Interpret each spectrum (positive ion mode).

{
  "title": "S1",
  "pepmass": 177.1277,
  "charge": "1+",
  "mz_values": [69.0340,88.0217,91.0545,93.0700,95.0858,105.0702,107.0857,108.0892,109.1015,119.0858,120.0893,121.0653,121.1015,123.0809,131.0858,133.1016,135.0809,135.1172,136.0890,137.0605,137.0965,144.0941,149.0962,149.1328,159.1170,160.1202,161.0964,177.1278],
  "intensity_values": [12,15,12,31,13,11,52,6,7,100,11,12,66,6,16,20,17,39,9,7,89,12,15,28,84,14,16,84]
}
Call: Composition C12H17O+; not identified further. Retention time: 3.6 min.
Fragment ions: 69.0340: C4H5O+; 91.0545: C7H7+; 93.0700: C7H9+; 95.0858: C7H11+; 105.0702: C8H9+; 107.0857: C8H11+; 109.1015: C8H13+; 119.0858: C9H11+; 121.0653: C8H9O+; 131.0858: C10H11+; 133.1016: C10H13+; 135.0809: C9H11O+; 135.1172: C10H15+; 144.0941: C11H12+•; 149.0962: C10H13O+; 149.1328: C11H17+; 159.1170: C12H15+; 161.0964: C11H13O+; 177.1278: C12H17O+ (precursor)

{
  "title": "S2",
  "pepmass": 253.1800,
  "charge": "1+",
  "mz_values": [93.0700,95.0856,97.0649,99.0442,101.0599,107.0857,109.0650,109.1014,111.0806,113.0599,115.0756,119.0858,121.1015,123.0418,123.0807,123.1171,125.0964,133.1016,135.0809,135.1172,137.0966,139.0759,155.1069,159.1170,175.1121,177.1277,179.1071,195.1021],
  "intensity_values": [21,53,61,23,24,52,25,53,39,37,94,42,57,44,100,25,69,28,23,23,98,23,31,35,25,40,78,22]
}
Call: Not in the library, but it fragments like Nootkatone (C=C(C)C1CCC2=CC(=O)CC(C)C2(C)C1) offset by +34.0055 = +H2O2. (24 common, 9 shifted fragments) Formula C15H24O3, [M+H]+. The scaffold is a hypothesis. Retention time: 3.6 min.
Fragment ions: 93.0700: C7H9+; 95.0856: C7H11+; 97.0649: C6H9O+; 101.0599: C5H9O2+; 107.0857: C8H11+; 109.0650: C7H9O+; 109.1014: C8H13+; 111.0806: C7H11O+; 113.0599: C6H9O2+; 115.0756: C6H11O2+; 119.0858: C9H11+; 123.1171: C9H15+; 125.0964: C8H13O+; 133.1016: C10H13+; 135.0809: C9H11O+; 135.1172: C10H15+; 139.0759: C8H11O2+; 155.1069: C9H15O2+; 159.1170: C12H15+; 177.1277: C12H17O+; 179.1071: C11H15O2+

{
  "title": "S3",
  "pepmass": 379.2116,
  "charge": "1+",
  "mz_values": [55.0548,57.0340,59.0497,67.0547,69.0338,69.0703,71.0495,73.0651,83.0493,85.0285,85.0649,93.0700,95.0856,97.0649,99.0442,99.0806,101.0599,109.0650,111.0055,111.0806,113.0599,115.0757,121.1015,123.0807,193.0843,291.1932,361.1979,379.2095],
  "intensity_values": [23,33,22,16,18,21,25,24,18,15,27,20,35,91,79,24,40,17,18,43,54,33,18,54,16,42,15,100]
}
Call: No confident match or formula. Retention time: 4.0 min.

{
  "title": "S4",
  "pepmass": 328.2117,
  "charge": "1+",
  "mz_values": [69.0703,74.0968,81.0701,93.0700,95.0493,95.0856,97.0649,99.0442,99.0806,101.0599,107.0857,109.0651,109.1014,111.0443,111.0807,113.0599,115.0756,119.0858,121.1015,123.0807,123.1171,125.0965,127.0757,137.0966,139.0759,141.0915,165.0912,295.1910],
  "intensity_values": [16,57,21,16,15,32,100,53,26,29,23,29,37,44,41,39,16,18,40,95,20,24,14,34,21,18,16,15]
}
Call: Composition C17H30NO5+; not identified further. This ion alone may not settle the call. Retention time: 4.1 min.
Fragment ions: 69.0703: C5H9+; 74.0968: C4H12N+; 81.0701: C6H9+; 93.0700: C7H9+; 95.0493: C6H7O+; 95.0856: C7H11+; 97.0649: C6H9O+; 99.0442: C5H7O2+; 99.0806: C6H11O+; 101.0599: C5H9O2+; 107.0857: C8H11+; 109.0651: C7H9O+; 109.1014: C8H13+; 111.0443: C6H7O2+; 111.0807: C7H11O+; 113.0599: C6H9O2+; 115.0756: C6H11O2+; 119.0858: C9H11+; 123.1171: C9H15+; 125.0965: C8H13O+; 127.0757: C7H11O2+; 139.0759: C8H11O2+; 141.0915: C8H13O2+; 165.0912: C10H13O2+

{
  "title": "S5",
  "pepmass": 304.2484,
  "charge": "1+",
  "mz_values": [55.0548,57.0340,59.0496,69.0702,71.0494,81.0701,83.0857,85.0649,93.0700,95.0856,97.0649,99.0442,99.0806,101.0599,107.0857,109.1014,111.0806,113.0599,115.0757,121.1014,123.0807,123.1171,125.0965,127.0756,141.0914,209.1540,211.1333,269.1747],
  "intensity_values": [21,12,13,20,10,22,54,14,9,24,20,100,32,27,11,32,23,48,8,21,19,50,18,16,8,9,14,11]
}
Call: Composition C16H34NO4+; not identified further. This ion alone may not settle the call. Retention time: 4.1 min.
Fragment ions: 55.0548: C4H7+; 57.0340: C3H5O+; 59.0496: C3H7O+; 69.0702: C5H9+; 71.0494: C4H7O+; 81.0701: C6H9+; 83.0857: C6H11+; 85.0649: C5H9O+; 93.0700: C7H9+; 95.0856: C7H11+; 97.0649: C6H9O+; 99.0442: C5H7O2+; 99.0806: C6H11O+; 101.0599: C5H9O2+; 107.0857: C8H11+; 109.1014: C8H13+; 111.0806: C7H11O+; 113.0599: C6H9O2+; 115.0757: C6H11O2+; 123.1171: C9H15+; 125.0965: C8H13O+; 127.0756: C7H11O2+; 141.0914: C8H13O2+; 209.1540: C13H21O2+

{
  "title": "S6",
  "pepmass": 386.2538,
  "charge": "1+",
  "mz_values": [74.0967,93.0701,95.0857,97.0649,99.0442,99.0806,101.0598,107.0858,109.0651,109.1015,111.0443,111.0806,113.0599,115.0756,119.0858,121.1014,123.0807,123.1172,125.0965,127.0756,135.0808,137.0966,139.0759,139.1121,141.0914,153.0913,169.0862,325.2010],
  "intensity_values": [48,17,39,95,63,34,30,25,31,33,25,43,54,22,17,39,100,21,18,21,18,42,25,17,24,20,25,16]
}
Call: Tentative composition C20H36NO6+. Retention time: 4.2 min.
Fragment ions: 93.0701: C7H9+; 95.0857: C7H11+; 97.0649: C6H9O+; 99.0442: C5H7O2+; 99.0806: C6H11O+; 101.0598: C5H9O2+; 107.0858: C8H11+; 109.0651: C7H9O+; 109.1015: C8H13+; 111.0443: C6H7O2+; 111.0806: C7H11O+; 113.0599: C6H9O2+; 115.0756: C6H11O2+; 119.0858: C9H11+; 123.1172: C9H15+; 125.0965: C8H13O+; 127.0756: C7H11O2+; 135.0808: C9H11O+; 139.0759: C8H11O2+; 139.1121: C9H15O+; 141.0914: C8H13O2+; 153.0913: C9H13O2+; 169.0862: C9H13O3+; 325.2010: C18H29O5+

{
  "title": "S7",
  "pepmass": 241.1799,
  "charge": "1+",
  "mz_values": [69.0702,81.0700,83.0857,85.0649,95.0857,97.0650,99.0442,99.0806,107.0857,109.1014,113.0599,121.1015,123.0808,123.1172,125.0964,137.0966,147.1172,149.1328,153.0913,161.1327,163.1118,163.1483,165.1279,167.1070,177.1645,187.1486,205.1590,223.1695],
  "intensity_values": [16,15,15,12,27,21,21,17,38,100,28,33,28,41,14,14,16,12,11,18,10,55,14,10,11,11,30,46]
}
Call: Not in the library, but it fragments like 7-methylidene-10-oxo-4-propan-2-ylundec-5-enoic acid (C=C(C=CC(CCC(=O)O)C(C)C)CCC(C)=O) offset by -12.0000 = -C. 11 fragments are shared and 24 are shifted. Formula C14H24O3, [M+H]+. The scaffold is a hypothesis. Retention time: 4.2 min.
Fragment ions: 69.0702: C5H9+; 81.0700: C6H9+; 83.0857: C6H11+; 85.0649: C5H9O+; 95.0857: C7H11+; 97.0650: C6H9O+; 99.0442: C5H7O2+; 99.0806: C6H11O+; 107.0857: C8H11+; 109.1014: C8H13+; 123.1172: C9H15+; 125.0964: C8H13O+; 147.1172: C11H15+; 149.1328: C11H17+; 153.0913: C9H13O2+; 161.1327: C12H17+; 163.1118: C11H15O+; 163.1483: C12H19+; 165.1279: C11H17O+; 167.1070: C10H15O2+; 177.1645: C13H21+; 187.1486: C14H19+; 205.1590: C14H21O+; 223.1695: C14H23O2+

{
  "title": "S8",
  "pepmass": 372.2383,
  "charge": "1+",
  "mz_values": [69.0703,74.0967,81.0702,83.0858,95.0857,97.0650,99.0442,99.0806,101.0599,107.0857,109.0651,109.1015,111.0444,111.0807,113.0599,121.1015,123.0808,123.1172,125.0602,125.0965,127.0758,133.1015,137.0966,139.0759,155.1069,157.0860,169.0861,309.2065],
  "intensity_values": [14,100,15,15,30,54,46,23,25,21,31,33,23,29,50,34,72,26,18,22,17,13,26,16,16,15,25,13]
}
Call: Composition C19H34NO6+; not identified further. Retention time: 4.2 min.
Fragment ions: 69.0703: C5H9+; 81.0702: C6H9+; 83.0858: C6H11+; 95.0857: C7H11+; 97.0650: C6H9O+; 99.0442: C5H7O2+; 99.0806: C6H11O+; 101.0599: C5H9O2+; 107.0857: C8H11+; 109.0651: C7H9O+; 109.1015: C8H13+; 111.0444: C6H7O2+; 111.0807: C7H11O+; 113.0599: C6H9O2+; 123.1172: C9H15+; 125.0602: C7H9O2+; 125.0965: C8H13O+; 127.0758: C7H11O2+; 133.1015: C10H13+; 139.0759: C8H11O2+; 155.1069: C9H15O2+; 157.0860: C8H13O3+; 169.0861: C9H13O3+; 309.2065: C18H29O4+

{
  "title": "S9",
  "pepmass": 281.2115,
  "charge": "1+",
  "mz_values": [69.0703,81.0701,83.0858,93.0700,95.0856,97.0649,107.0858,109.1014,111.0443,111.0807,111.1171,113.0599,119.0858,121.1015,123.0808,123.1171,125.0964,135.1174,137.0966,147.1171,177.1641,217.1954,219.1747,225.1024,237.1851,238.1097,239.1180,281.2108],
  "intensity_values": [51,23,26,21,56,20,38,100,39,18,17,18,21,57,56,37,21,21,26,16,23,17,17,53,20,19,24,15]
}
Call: Composition C17H29O3+; not identified further. Retention time: 4.5 min.
Fragment ions: 69.0703: C5H9+; 81.0701: C6H9+; 83.0858: C6H11+; 93.0700: C7H9+; 95.0856: C7H11+; 97.0649: C6H9O+; 107.0858: C8H11+; 109.1014: C8H13+; 111.0443: C6H7O2+; 111.0807: C7H11O+; 111.1171: C8H15+; 113.0599: C6H9O2+; 119.0858: C9H11+; 123.1171: C9H15+; 125.0964: C8H13O+; 135.1174: C10H15+; 147.1171: C11H15+; 177.1641: C13H21+; 217.1954: C16H25+; 219.1747: C15H23O+; 237.1851: C15H25O2+; 281.2108: C17H29O3+ (precursor)

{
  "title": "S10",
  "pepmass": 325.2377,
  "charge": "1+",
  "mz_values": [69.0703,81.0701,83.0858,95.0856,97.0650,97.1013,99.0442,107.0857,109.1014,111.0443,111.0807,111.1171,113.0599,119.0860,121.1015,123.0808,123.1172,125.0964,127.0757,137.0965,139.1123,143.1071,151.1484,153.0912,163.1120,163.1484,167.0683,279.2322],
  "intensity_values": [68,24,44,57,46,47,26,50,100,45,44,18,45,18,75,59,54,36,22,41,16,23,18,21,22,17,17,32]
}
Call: Level 3: related to FA 18:3;O, with +CH2O (+30.0106 Da). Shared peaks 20, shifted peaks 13. So [M+H]+ of C19H32O4. The link is tentative. Retention time: 4.8 min.
Fragment ions: 69.0703: C5H9+; 81.0701: C6H9+; 83.0858: C6H11+; 95.0856: C7H11+; 97.0650: C6H9O+; 97.1013: C7H13+; 107.0857: C8H11+; 109.1014: C8H13+; 111.0443: C6H7O2+; 111.0807: C7H11O+; 113.0599: C6H9O2+; 119.0860: C9H11+; 123.1172: C9H15+; 125.0964: C8H13O+; 127.0757: C7H11O2+; 139.1123: C9H15O+; 143.1071: C8H15O2+; 153.0912: C9H13O2+; 163.1120: C11H15O+

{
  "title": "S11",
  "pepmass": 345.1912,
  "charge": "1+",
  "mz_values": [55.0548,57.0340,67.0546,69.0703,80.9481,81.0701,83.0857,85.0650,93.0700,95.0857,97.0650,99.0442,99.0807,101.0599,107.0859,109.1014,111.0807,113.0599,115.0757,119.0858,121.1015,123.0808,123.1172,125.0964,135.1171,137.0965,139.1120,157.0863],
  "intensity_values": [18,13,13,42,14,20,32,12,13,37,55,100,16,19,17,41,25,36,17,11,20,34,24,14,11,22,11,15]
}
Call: Tentative composition C17H29O7+. Retention time: 4.8 min.
Fragment ions: 55.0548: C4H7+; 57.0340: C3H5O+; 67.0546: C5H7+; 69.0703: C5H9+; 81.0701: C6H9+; 83.0857: C6H11+; 85.0650: C5H9O+; 93.0700: C7H9+; 95.0857: C7H11+; 97.0650: C6H9O+; 99.0442: C5H7O2+; 99.0807: C6H11O+; 101.0599: C5H9O2+; 107.0859: C8H11+; 109.1014: C8H13+; 111.0807: C7H11O+; 113.0599: C6H9O2+; 115.0757: C6H11O2+; 119.0858: C9H11+; 123.1172: C9H15+; 125.0964: C8H13O+; 135.1171: C10H15+; 139.1120: C9H15O+; 157.0863: C8H13O3+

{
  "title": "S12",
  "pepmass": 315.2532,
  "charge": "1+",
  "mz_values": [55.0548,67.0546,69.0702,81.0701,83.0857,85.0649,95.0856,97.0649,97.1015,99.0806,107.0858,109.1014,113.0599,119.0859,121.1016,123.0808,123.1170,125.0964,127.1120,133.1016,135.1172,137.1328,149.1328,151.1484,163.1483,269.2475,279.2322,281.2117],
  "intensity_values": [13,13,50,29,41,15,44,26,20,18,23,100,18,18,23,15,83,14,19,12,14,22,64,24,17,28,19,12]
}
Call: Level 3: related to FA 18:2;O, with +H2O (+18.0106 Da). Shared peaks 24, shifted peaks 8. That gives C18H35O4+. The scaffold is a hypothesis. Retention time: 5.0 min.
Fragment ions: 55.0548: C4H7+; 67.0546: C5H7+; 69.0702: C5H9+; 81.0701: C6H9+; 83.0857: C6H11+; 85.0649: C5H9O+; 95.0856: C7H11+; 97.0649: C6H9O+; 97.1015: C7H13+; 99.0806: C6H11O+; 107.0858: C8H11+; 109.1014: C8H13+; 119.0859: C9H11+; 123.1170: C9H15+; 125.0964: C8H13O+; 127.1120: C8H15O+; 133.1016: C10H13+; 135.1172: C10H15+; 137.1328: C10H17+; 149.1328: C11H17+; 163.1483: C12H19+; 279.2322: C18H31O2+

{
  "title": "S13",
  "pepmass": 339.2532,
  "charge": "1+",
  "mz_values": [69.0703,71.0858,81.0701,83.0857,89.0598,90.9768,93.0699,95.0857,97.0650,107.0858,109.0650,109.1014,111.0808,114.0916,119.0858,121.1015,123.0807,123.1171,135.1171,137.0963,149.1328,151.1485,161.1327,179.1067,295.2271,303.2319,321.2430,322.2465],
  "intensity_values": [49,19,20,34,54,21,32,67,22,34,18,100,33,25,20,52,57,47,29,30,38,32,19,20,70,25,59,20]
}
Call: Composition C20H35O4+; not identified further. Retention time: 5.0 min.
Fragment ions: 69.0703: C5H9+; 71.0858: C5H11+; 81.0701: C6H9+; 83.0857: C6H11+; 93.0699: C7H9+; 95.0857: C7H11+; 97.0650: C6H9O+; 107.0858: C8H11+; 109.0650: C7H9O+; 109.1014: C8H13+; 111.0808: C7H11O+; 119.0858: C9H11+; 123.1171: C9H15+; 135.1171: C10H15+; 149.1328: C11H17+; 151.1485: C11H19+; 161.1327: C12H17+; 179.1067: C11H15O2+; 295.2271: C18H31O3+; 303.2319: C20H31O2+; 321.2430: C20H33O3+

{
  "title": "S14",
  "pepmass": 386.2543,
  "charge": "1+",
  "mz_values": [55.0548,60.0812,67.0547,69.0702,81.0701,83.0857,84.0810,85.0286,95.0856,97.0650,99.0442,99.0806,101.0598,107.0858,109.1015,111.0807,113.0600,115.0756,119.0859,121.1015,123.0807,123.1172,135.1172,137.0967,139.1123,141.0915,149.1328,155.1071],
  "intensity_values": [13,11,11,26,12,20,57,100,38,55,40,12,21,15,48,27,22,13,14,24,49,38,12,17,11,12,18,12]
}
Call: Fragments are those of a acylcarnitine. Mass fits CAR 13:2;O2, C20H35NO6, as [M+H]+. Retention time: 5.0 min.
Fragment ions: 55.0548: C4H7+; 60.0812: C3H10N+; 67.0547: C5H7+; 69.0702: C5H9+; 81.0701: C6H9+; 83.0857: C6H11+; 84.0810: C5H10N+; 85.0286: C4H5O2+; 95.0856: C7H11+; 97.0650: C6H9O+; 99.0442: C5H7O2+; 99.0806: C6H11O+; 101.0598: C5H9O2+; 107.0858: C8H11+; 109.1015: C8H13+; 111.0807: C7H11O+; 113.0600: C6H9O2+; 115.0756: C6H11O2+; 119.0859: C9H11+; 123.1172: C9H15+; 135.1172: C10H15+; 139.1123: C9H15O+; 141.0915: C8H13O2+; 149.1328: C11H17+; 155.1071: C9H15O2+

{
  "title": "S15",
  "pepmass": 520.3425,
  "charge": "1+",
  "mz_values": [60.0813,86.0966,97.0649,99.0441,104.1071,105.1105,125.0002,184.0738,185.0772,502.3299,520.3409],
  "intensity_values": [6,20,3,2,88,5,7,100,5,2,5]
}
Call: Composition C26H51NO7P+; not identified further. Class: Glycerophospholipids. Retention time: 5.1 min.
Fragment ions: 60.0813: C3H10N+; 86.0966: C5H12N+; 104.1071: C5H14NO+; 125.0002: C2H6O4P+; 184.0738: C5H15NO4P+; 520.3409: C26H51NO7P+ (precursor)

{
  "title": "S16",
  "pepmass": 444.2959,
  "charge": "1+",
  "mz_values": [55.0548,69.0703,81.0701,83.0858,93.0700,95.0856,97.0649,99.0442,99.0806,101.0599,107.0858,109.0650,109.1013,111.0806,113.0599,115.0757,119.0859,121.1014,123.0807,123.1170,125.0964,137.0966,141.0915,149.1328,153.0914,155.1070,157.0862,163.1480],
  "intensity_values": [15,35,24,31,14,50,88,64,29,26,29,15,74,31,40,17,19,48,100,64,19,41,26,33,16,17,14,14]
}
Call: Tentative composition C23H42NO7+. Retention time: 5.1 min.
Fragment ions: 55.0548: C4H7+; 69.0703: C5H9+; 81.0701: C6H9+; 83.0858: C6H11+; 93.0700: C7H9+; 95.0856: C7H11+; 97.0649: C6H9O+; 99.0442: C5H7O2+; 99.0806: C6H11O+; 101.0599: C5H9O2+; 107.0858: C8H11+; 109.0650: C7H9O+; 109.1013: C8H13+; 111.0806: C7H11O+; 113.0599: C6H9O2+; 115.0757: C6H11O2+; 119.0859: C9H11+; 123.1170: C9H15+; 125.0964: C8H13O+; 141.0915: C8H13O2+; 149.1328: C11H17+; 153.0914: C9H13O2+; 155.1070: C9H15O2+; 157.0862: C8H13O3+; 163.1480: C12H19+

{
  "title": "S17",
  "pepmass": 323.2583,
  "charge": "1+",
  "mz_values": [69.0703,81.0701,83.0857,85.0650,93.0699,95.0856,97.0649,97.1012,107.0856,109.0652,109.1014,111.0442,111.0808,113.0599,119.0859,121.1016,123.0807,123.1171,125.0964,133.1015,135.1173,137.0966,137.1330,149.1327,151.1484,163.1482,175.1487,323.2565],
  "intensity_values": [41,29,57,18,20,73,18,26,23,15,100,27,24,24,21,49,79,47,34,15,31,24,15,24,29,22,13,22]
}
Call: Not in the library, but it fragments like 5-(1,2,4a,5-tetramethyl-7-oxo-3,4,8,8a-tetrahydro-2H-naphthalen-1-yl)-3-methylpentanoic acid (CC1=CC(=O)CC2C1(C)CCC(C)C2(C)CCC(C)CC(=O)O) offset by +2.0157 = +H2. (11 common, 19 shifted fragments) Formula C20H34O3, [M+H]+. Treat the relationship as a lead only. Retention time: 5.2 min.
Fragment ions: 69.0703: C5H9+; 81.0701: C6H9+; 83.0857: C6H11+; 85.0650: C5H9O+; 93.0699: C7H9+; 95.0856: C7H11+; 97.0649: C6H9O+; 97.1012: C7H13+; 107.0856: C8H11+; 109.0652: C7H9O+; 109.1014: C8H13+; 111.0808: C7H11O+; 119.0859: C9H11+; 123.1171: C9H15+; 125.0964: C8H13O+; 133.1015: C10H13+; 135.1173: C10H15+; 137.1330: C10H17+; 149.1327: C11H17+; 151.1484: C11H19+; 163.1482: C12H19+; 175.1487: C13H19+; 323.2565: C20H35O3+ (precursor)

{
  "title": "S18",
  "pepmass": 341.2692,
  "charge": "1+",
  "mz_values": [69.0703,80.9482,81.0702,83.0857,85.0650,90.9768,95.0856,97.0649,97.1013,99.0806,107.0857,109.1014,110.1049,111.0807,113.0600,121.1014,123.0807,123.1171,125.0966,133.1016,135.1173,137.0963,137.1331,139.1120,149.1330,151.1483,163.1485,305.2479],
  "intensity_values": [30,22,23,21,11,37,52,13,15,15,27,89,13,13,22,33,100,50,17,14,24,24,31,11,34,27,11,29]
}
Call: Level 3: related to FA 18:2;O, with +C2H4O (+44.0262 Da). 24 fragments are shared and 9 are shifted. Ion C20H37O4+, neutral C20H36O4. Treat the relationship as a lead only. Retention time: 5.2 min.
Fragment ions: 69.0703: C5H9+; 81.0702: C6H9+; 83.0857: C6H11+; 85.0650: C5H9O+; 95.0856: C7H11+; 97.0649: C6H9O+; 97.1013: C7H13+; 99.0806: C6H11O+; 107.0857: C8H11+; 109.1014: C8H13+; 111.0807: C7H11O+; 113.0600: C6H9O2+; 123.1171: C9H15+; 125.0966: C8H13O+; 133.1016: C10H13+; 135.1173: C10H15+; 137.1331: C10H17+; 139.1120: C9H15O+; 149.1330: C11H17+; 163.1485: C12H19+; 305.2479: C20H33O2+

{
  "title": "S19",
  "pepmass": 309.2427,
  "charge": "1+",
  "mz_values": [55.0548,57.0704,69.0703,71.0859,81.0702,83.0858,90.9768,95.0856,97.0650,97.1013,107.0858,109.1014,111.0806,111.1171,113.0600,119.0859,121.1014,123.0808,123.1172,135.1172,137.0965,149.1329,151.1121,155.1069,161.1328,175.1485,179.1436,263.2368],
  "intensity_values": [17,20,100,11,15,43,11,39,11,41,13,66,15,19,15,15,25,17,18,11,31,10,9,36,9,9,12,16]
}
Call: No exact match. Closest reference: FA 21:1;O2 ([M+H-H2O]+ 339.2894), shifted by -30.0470 (-C2H6). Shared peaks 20, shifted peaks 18. That gives C19H33O3+. The formula is firmer than the structure. Retention time: 5.2 min.
Fragment ions: 55.0548: C4H7+; 57.0704: C4H9+; 69.0703: C5H9+; 71.0859: C5H11+; 81.0702: C6H9+; 83.0858: C6H11+; 95.0856: C7H11+; 97.0650: C6H9O+; 97.1013: C7H13+; 107.0858: C8H11+; 109.1014: C8H13+; 111.0806: C7H11O+; 111.1171: C8H15+; 113.0600: C6H9O2+; 119.0859: C9H11+; 123.1172: C9H15+; 135.1172: C10H15+; 149.1329: C11H17+; 151.1121: C10H15O+; 155.1069: C9H15O2+; 161.1328: C12H17+; 175.1485: C13H19+; 179.1436: C12H19O+; 263.2368: C18H31O+

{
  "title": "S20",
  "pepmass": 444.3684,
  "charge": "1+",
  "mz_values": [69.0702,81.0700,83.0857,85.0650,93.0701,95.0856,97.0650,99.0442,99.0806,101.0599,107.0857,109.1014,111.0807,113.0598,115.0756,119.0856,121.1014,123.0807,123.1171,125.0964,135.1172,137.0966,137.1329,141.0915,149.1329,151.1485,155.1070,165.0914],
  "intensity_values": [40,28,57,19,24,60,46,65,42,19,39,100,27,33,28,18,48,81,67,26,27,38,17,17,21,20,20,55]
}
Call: Composition C25H50NO5+; not identified further. Retention time: 5.3 min.
Fragment ions: 69.0702: C5H9+; 81.0700: C6H9+; 83.0857: C6H11+; 85.0650: C5H9O+; 93.0701: C7H9+; 95.0856: C7H11+; 97.0650: C6H9O+; 99.0442: C5H7O2+; 99.0806: C6H11O+; 101.0599: C5H9O2+; 107.0857: C8H11+; 109.1014: C8H13+; 111.0807: C7H11O+; 113.0598: C6H9O2+; 115.0756: C6H11O2+; 119.0856: C9H11+; 123.1171: C9H15+; 125.0964: C8H13O+; 135.1172: C10H15+; 137.1329: C10H17+; 141.0915: C8H13O2+; 149.1329: C11H17+; 151.1485: C11H19+; 155.1070: C9H15O2+; 165.0914: C10H13O2+

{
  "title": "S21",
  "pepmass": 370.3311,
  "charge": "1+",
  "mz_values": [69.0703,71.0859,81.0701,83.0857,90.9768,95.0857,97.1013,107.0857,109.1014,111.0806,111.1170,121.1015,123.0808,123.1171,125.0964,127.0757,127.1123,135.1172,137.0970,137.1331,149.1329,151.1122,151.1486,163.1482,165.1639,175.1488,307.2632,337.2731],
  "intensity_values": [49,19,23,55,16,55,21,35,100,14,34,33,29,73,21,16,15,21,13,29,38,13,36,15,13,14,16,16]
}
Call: Ion C22H44NO3+, likely [M+NH4]+ of C22H40O3; structure open. Retention time: 5.7 min.
Fragment ions: 69.0703: C5H9+; 71.0859: C5H11+; 81.0701: C6H9+; 83.0857: C6H11+; 95.0857: C7H11+; 97.1013: C7H13+; 107.0857: C8H11+; 109.1014: C8H13+; 111.0806: C7H11O+; 111.1170: C8H15+; 123.1171: C9H15+; 125.0964: C8H13O+; 127.0757: C7H11O2+; 127.1123: C8H15O+; 135.1172: C10H15+; 137.1331: C10H17+; 149.1329: C11H17+; 151.1122: C10H15O+; 151.1486: C11H19+; 163.1482: C12H19+; 165.1639: C12H21+; 175.1488: C13H19+; 307.2632: C20H35O2+

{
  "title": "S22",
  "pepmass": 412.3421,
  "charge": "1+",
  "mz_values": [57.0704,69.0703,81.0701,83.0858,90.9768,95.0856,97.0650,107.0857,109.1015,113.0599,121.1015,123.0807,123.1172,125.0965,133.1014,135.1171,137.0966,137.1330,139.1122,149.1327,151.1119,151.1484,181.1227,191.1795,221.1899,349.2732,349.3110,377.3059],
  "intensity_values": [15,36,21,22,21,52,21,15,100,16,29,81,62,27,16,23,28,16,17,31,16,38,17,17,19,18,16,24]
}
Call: Composition C24H46NO4+; not identified further. Retention time: 5.7 min.
Fragment ions: 57.0704: C4H9+; 69.0703: C5H9+; 81.0701: C6H9+; 83.0858: C6H11+; 95.0856: C7H11+; 97.0650: C6H9O+; 107.0857: C8H11+; 109.1015: C8H13+; 113.0599: C6H9O2+; 123.1172: C9H15+; 125.0965: C8H13O+; 133.1014: C10H13+; 135.1171: C10H15+; 137.1330: C10H17+; 139.1122: C9H15O+; 149.1327: C11H17+; 151.1119: C10H15O+; 151.1484: C11H19+; 181.1227: C11H17O2+; 191.1795: C14H23+; 221.1899: C15H25O+; 349.3110: C23H41O2+; 377.3059: C24H41O3+

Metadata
Organism or sample type: Mus musculus
Instrument: Q Exactive
Material: feces
Treatment: mono-colonized with Bacteroides dorei
Study: Mono-Colonized GF Reporter Mice
Tags: Germ-free, Mouse
MassIVE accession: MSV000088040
